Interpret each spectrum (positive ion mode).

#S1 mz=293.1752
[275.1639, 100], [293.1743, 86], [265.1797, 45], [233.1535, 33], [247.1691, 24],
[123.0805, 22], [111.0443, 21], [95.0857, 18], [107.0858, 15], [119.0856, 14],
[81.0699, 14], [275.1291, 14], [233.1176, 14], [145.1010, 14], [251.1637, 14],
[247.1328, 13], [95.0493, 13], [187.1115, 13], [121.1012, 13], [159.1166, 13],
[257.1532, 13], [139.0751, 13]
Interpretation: Ion formula C17H25O4+; adduct and structure open. Estimated probability 1.00. RT 6.2 min.

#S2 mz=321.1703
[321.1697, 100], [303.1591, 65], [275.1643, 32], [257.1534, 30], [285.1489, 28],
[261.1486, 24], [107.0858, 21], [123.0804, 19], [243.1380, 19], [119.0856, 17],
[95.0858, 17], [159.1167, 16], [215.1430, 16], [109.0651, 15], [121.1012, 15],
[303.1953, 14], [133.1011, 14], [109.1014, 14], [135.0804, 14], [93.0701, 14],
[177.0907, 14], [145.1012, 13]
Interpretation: Ion C18H25O5+, likely [M+H]+ of C18H24O5; structure open. Estimated probability 0.88. RT 6.2 min.

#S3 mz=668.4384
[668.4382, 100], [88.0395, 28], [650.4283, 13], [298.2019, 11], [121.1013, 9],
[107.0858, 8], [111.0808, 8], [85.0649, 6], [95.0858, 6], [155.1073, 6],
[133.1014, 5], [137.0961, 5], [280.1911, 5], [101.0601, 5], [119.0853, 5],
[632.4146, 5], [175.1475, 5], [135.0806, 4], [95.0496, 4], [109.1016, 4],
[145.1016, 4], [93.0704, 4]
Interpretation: Ion formula C36H62NO10+; adduct and structure open. Estimated probability 0.99. RT 6.2 min.

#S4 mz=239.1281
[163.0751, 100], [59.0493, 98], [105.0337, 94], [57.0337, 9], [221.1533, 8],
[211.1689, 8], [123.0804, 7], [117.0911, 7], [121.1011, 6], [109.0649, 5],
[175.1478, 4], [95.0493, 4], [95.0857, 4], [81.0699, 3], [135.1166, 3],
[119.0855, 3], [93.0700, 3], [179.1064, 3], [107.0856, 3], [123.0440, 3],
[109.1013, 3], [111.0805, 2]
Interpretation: Ion C13H19O4+, likely [M+H]+ of C13H18O4; structure open. Likely class: Benzene and substituted derivatives. Estimated probability 0.97. RT 6.3 min.
Structure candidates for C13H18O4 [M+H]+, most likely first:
  1-(2-hydroxypropoxy)propan-2-yl benzoate, CC(O)COCC(C)OC(=O)c1ccccc1 0.10
  other 0.90

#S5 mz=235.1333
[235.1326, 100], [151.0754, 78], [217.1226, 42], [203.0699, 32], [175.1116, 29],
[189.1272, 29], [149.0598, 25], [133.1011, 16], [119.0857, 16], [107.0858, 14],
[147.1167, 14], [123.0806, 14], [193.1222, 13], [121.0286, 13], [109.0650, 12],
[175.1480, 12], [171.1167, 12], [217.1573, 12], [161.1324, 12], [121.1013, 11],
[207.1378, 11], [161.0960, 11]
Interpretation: Ion formula C14H19O3+; adduct and structure open. Estimated probability 1.00. RT 6.3 min.

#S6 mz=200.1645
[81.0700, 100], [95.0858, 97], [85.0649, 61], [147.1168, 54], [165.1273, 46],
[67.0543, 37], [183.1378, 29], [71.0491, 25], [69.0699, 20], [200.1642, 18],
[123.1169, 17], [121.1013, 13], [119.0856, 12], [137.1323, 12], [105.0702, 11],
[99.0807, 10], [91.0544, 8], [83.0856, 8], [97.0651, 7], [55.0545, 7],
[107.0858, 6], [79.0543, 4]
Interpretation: Ion formula C11H22NO2+; adduct and structure open. Estimated probability 0.96. RT 6.3 min.

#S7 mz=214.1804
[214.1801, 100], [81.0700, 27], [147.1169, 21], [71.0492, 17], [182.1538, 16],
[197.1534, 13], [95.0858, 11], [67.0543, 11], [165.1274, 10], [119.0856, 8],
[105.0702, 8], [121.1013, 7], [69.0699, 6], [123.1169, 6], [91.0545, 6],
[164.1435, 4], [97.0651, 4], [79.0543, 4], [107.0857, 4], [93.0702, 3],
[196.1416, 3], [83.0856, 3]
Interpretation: Ion formula C12H24NO2+; adduct and structure open. Estimated probability 1.00. RT 6.3 min.

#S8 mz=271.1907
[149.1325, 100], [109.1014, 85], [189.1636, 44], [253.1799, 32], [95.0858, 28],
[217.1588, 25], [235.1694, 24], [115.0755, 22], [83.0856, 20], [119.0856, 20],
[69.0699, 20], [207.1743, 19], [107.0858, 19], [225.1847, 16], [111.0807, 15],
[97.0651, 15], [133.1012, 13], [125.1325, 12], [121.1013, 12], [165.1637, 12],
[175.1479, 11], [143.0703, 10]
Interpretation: Ion formula C15H27O4+; adduct and structure open. Estimated probability 1.00. RT 6.4 min.

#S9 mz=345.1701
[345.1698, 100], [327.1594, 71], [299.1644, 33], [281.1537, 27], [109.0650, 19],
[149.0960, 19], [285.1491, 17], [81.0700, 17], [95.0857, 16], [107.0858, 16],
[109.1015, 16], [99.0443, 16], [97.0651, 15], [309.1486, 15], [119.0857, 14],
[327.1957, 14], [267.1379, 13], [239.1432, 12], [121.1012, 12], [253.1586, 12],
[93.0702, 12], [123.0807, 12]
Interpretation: Ion formula C20H25O5+; adduct and structure open. Estimated probability 1.00. RT 6.4 min.

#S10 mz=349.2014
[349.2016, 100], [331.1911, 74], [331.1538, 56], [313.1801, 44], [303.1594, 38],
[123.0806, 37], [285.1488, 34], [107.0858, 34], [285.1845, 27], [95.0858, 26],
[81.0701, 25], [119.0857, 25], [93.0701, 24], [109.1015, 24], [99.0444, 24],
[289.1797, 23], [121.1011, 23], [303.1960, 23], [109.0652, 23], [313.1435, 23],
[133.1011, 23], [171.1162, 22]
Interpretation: Ion formula C20H29O5+; adduct and structure open. Estimated probability 1.00. RT 6.4 min.

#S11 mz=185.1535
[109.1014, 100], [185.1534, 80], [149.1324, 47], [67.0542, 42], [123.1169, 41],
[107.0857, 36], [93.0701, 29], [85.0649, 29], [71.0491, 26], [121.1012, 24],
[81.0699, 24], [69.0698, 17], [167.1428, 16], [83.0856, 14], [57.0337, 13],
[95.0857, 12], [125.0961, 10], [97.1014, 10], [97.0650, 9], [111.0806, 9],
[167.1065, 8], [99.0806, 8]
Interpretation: Ion C11H21O2+, likely [M+H]+ of C11H20O2; structure open. Estimated probability 0.93. RT 6.4 min.

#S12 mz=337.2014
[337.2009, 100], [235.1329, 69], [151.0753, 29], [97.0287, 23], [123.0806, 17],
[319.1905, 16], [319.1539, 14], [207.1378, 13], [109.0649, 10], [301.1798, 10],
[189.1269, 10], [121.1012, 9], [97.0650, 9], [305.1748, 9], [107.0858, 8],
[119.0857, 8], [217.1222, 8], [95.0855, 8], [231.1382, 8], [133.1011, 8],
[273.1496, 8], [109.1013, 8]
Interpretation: Ion formula C19H29O5+; adduct and structure open. Estimated probability 1.00. RT 6.4 min.

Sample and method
Source given for the study: environmental samples
Instrument: Q Exactive
This injection: extract: solid phase extraction (PPL); setting: pier surface seawater; method: positive mode, MS2 DDA, Q Exactive; material: surface seawater dissolved organic matter
Study: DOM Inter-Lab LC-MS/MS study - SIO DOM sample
